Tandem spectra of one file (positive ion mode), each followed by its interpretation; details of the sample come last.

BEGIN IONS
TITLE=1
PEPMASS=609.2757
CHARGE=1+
152.0455 3
167.0686 4 C9H11O3+
174.0899 80 C11H12NO+
192.1012 6
195.0640 100 C10H11O4+
236.1257 9 C13H18NO3+
336.1560 4 C21H22NO3+
365.1833 7 C22H25N2O3+
397.2094 8 C23H29N2O4+
448.1933 6 C23H30NO8+
END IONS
[M+H]+ of Reserpine (C33H40N2O9); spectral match. COC(=O)C1C2CC3c4[nH]c5cc(OC)ccc5c4CCN3CC2CC(OC(=O)c2cc(OC)c(OC)c(OC)c2)C1OC. Belongs to Alkaloids and derivatives / Yohimbine alkaloids. It comes off at 63 s. Collision energy 46.

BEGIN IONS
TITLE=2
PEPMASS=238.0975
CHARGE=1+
125.0135 100 C7H6Cl+ chlorobenzyl
126.0172 6
127.0105 18
152.0249 12 C8H7ClN+ (loss of C5H10O)
163.0293 21 C10H8Cl+ (loss of C3H9NO)
165.0083 6 C9H6ClO+ (loss of C4H11N)
165.0273 7
179.0602 60 C11H12Cl+ (loss of C2H5NO)
180.0609 8
181.0568 7
189.0459 10
207.0549 31 C12H12ClO+ (loss of CH5N)
220.0865 62 C13H15ClN+ (loss of H2O)
238.0960 12 precursor
END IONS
Ketamine, CNC1(c2ccccc2Cl)CCCCC1=O; C13H16ClNO, [M+H]+. No standard was run. Class: Benzene and substituted derivatives. It comes off at 64 s. Collision energy 17.
Candidates for C13H16ClNO [M+H]+, with the chance of each: Ketamine, CNC1(c2ccccc2Cl)CCCCC1=O: 93%; other: 7%

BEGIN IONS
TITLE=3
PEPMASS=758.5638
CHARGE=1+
124.9981 11 C2H6O4P+
184.0717 100 C5H15NO4P+
END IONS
PC 34:2, C42H80NO8P, [M+H]+; phosphatidylcholine by its class-specific fragments. It comes off at 71 s. Collision energy 58.

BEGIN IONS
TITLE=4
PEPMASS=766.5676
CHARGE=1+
104.1045 5
124.9981 20 C2H6O4P+
184.0714 100 C5H15NO4P+
185.0757 12
186.0755 7
END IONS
Lipid: PC O-36:5 (C44H80NO7P, [M+H]+). It comes off at 72 s. Collision energy 59.

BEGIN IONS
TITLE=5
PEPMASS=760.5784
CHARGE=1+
124.9983 13 C2H6O4P+
184.0718 100 C5H15NO4P+
184.1217 4
184.1430 3
185.0754 5
END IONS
Fragments are those of a phosphatidylcholine. Mass fits PC 34:1, C42H82NO8P, as [M+H]+. It comes off at 73 s. Collision energy 58.

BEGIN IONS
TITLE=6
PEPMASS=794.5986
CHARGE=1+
124.9982 14 C2H6O4P+
166.0626 3
184.0712 100 C5H15NO4P+
185.0729 3
END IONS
Level 3: PC O-38:5 | C46H84NO7P | [M+H]+. It comes off at 74 s. Collision energy 61.1.

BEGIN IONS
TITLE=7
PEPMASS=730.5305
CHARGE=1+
124.9975 16
184.0713 100 C5H15NO4P+
END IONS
Level 3: PC 32:2 | C40H76NO8P | [M+H]+. It comes off at 78 s. Collision energy 56.

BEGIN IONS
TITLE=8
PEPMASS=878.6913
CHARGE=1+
104.1044 5
107.0831 28
109.0993 46 C8H13+
111.0796 7 C7H11O+
111.1142 10
121.0993 31 C9H13+
123.1147 14 C9H15+
124.9985 25 C2H6O4P+
135.1144 22
139.1110 6 C9H15O+
149.1315 14 C11H17+
151.1459 6 C11H19+
184.0707 100 C5H15NO4P+
185.0724 7
END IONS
ether phosphatidylcholine; PC O-44:5; C52H96NO7P; [M+H]+. It comes off at 78 s. Collision energy 68.

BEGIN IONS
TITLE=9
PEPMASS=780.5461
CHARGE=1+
104.1059 4
109.0987 5
119.0840 6 C9H11+
124.9974 12
146.9791 18
158.1001 3
166.0583 3
184.0715 100
185.0630 4
END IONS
Composition C42H80NNaO8P+; not identified further. Class: Glycerophospholipids. This ion alone may not settle the call. It comes off at 82 s. Collision energy 60.

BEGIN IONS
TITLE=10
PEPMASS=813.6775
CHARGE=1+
124.9983 19 C2H6O4P+
184.0721 100 C5H15NO4P+
184.1216 4
185.0746 3
END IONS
[M+H]+ of SM 42:2;O2, C47H93N2O6P (rule-based lipid annotation). It comes off at 84 s. Collision energy 63.

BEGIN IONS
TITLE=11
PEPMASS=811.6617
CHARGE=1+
124.9981 14 C2H6O4P+
184.0721 100 C5H15NO4P+
185.0749 3
END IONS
[M+H]+ of SM 42:3;O2, C47H91N2O6P (rule-based lipid annotation). It comes off at 84 s. Collision energy 62.

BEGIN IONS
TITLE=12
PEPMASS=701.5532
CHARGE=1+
124.9984 13 C2H6O4P+
184.0713 100 C5H15NO4P+
END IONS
[M+H]+ of SM 34:2;O2, C39H77N2O6P (rule-based lipid annotation). It comes off at 85 s. Collision energy 54.

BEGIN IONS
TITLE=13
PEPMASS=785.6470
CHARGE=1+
124.9983 20 C2H6O4P+
184.0721 100 C5H15NO4P+
185.0741 3
END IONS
SM 40:2;O2, C45H89N2O6P, [M+H]+; sphingomyelin by its class-specific fragments. It comes off at 87 s. Collision energy 60.

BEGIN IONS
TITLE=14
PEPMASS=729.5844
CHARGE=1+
104.1055 3
124.9978 15
184.0715 100 C5H15NO4P+
END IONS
SM 36:2;O2, C41H81N2O6P, [M+H]+; sphingomyelin by its class-specific fragments. It comes off at 87 s. Collision energy 55.9.

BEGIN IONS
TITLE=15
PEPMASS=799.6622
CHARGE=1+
104.1044 6
124.9976 12 C4HN2O3+
184.0712 100 C5H15NO4P+
185.0734 5
END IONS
[M+H]+ of SM 41:2;O2, C46H91N2O6P (rule-based lipid annotation). It comes off at 87 s. Collision energy 62.

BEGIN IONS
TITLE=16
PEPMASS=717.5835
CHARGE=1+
124.9985 24 C2H6O4P+
184.0715 100 C5H15NO4P+
END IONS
sphingomyelin; SM 35:1;O2; C40H81N2O6P; [M+H]+. Sum composition; the individual chains are not resolved. It comes off at 93 s. Collision energy 55.

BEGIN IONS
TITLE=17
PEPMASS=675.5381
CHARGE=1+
104.1060 6 C5H14NO+
124.9978 12
184.0719 100 C5H15NO4P+
END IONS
[M+H]+ of SM 32:1;O2, C37H75N2O6P (rule-based lipid annotation). It comes off at 100 s. Collision energy 52.

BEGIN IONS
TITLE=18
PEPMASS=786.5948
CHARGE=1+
124.9986 16 C2H6O4P+
184.0721 100 C5H15NO4P+
185.0741 6
END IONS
Fragments are those of a phosphatidylcholine. Mass fits PC 36:2, C44H84NO8P, as [M+H]+. It comes off at 101 s. Collision energy 60.

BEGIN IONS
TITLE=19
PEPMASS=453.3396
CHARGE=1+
113.1067 41 C6H13N2+
114.0901 100 C6H12NO+
115.0936 15
209.1626 38 C12H21N2O+
226.1887 18 C12H24N3O+
227.1742 23 C12H23N2O2+
228.1560 19
238.1051 13 C12H16NO4+
322.2461 54 C18H32N3O2+
323.2516 10
339.2741 9
340.2534 13
435.3291 13 C24H43N4O3+ (loss of H2O)
453.3386 22 precursor
END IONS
Composition C24H45N4O4+; not identified further. Class: Lactams. It comes off at 103 s. Collision energy 33.8.

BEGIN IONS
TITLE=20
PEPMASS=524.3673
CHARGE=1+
104.1057 39 C5H14NO+
124.9986 18 C2H6O4P+
166.0623 5
184.0719 100 C5H15NO4P+
185.0743 4
END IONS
Fragments are those of a lysophosphatidylcholine. Mass fits LPC 18:0, C26H54NO7P, as [M+H]+. It comes off at 114 s. Collision energy 39.

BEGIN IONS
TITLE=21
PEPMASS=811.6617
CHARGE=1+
124.9979 15
184.0718 100 C5H15NO4P+
185.0736 4
END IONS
[M+H]+ of SM 42:3;O2, C47H91N2O6P (rule-based lipid annotation). It comes off at 114 s. Collision energy 62.

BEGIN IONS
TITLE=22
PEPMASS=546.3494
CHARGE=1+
104.1053 86 C5H14NO+
105.1091 5
124.9985 21
146.9799 6 C2H5NaO4P+
166.0614 5
184.0712 100
185.0731 4
END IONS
Composition C26H54NNaO7P+; not identified further. Class: Glycerophospholipids. This ion alone may not settle the call. It comes off at 116 s. Collision energy 41.

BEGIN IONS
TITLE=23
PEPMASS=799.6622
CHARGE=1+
124.9980 21
166.0610 3
184.0715 100 C5H15NO4P+
185.0734 6
END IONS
Lipid: SM 41:2;O2 (C46H91N2O6P, [M+H]+). It comes off at 117 s. Collision energy 62.

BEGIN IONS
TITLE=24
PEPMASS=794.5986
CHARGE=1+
104.1061 3
124.9984 30 C2H6O4P+
184.0711 100 C5H15NO4P+
264.2666 9 C18H34N+
END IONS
[M+H]+ of PC O-38:5, C46H84NO7P (rule-based lipid annotation). It comes off at 117 s. Collision energy 61.1.

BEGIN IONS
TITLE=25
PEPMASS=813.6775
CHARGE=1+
124.9984 18 C2H6O4P+
184.0719 100 C5H15NO4P+
185.0740 4
END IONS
SM 42:2;O2, C47H93N2O6P, [M+H]+; sphingomyelin by its class-specific fragments. It comes off at 120 s. Collision energy 63.

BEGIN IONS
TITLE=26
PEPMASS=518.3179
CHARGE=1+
104.1054 100 C5H14NO+
107.0818 5
109.0994 5 C8H13+
124.9967 4
140.1327 3
146.0898 4
146.9801 46 C2H5NaO4P+
184.0702 21
217.1196 3
239.2327 4
259.2153 3
313.2706 32 C19H37O3+
459.2408 14
460.2485 6
END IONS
[M+Na]+ of LPC 16:0, C24H50NO7P. It comes off at 123 s. Collision energy 39.

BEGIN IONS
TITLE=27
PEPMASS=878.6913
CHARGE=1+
107.0824 3
109.0983 7
121.0993 4
124.9980 21 C2H6O4P+
135.1158 4 C10H15+
184.0713 100 C5H15NO4P+
END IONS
ether phosphatidylcholine; PC O-44:5; C52H96NO7P; [M+H]+. It comes off at 126 s. Collision energy 68.

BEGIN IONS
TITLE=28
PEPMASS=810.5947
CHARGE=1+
124.9979 20 C2H6O4P+
184.0719 100 C5H15NO4P+
185.0742 5
END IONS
Level 3: PC 38:4 | C46H84NO8P | [M+H]+. It comes off at 128 s. Collision energy 62.

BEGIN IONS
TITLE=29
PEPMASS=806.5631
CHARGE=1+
104.0542 5
105.0673 4
109.0984 5
124.9976 23
146.9788 8
184.0710 100 C5H15NO4P+
185.0678 3
313.2708 4
END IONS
Ion C46H81NO8P+, likely [M+H]+ of C46H80NO8P; structure open. Class: Glycerophospholipids. It comes off at 128 s. Collision energy 62.

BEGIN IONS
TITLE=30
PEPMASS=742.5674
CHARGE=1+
124.9975 18
166.0594 7
184.0715 100 C5H15NO4P+
END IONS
Level 3: PC O-34:3 | C42H80NO7P | [M+H]+. It comes off at 131 s. Collision energy 57.

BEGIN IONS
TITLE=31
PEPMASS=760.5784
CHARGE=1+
124.9987 15 C2H6O4P+
184.0719 100 C5H15NO4P+
184.1225 3
185.0759 4
END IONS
Fragments are those of a phosphatidylcholine. Mass fits PC 34:1, C42H82NO8P, as [M+H]+. It comes off at 135 s. Collision energy 58.

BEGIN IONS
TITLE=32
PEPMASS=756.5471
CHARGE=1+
124.9978 12 C2H6O4P+
184.0712 100 C5H15NO4P+
END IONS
Level 3: PC 34:3 | C42H78NO8P | [M+H]+. It comes off at 136 s. Collision energy 58.

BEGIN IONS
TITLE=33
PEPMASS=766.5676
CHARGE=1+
104.1042 4
124.9988 17 C2H6O4P+
184.0711 100 C5H15NO4P+
185.0732 8
186.0770 4
END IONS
Lipid: PC O-36:5 (C44H80NO7P, [M+H]+). It comes off at 136 s. Collision energy 59.

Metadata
Source: Homo sapiens
MS platform: Agilent 6550 QTOF
This injection: method: HILIC positive mode; material: follicular fluid; fertility status: Control; sample source: Follicular fluid
Study: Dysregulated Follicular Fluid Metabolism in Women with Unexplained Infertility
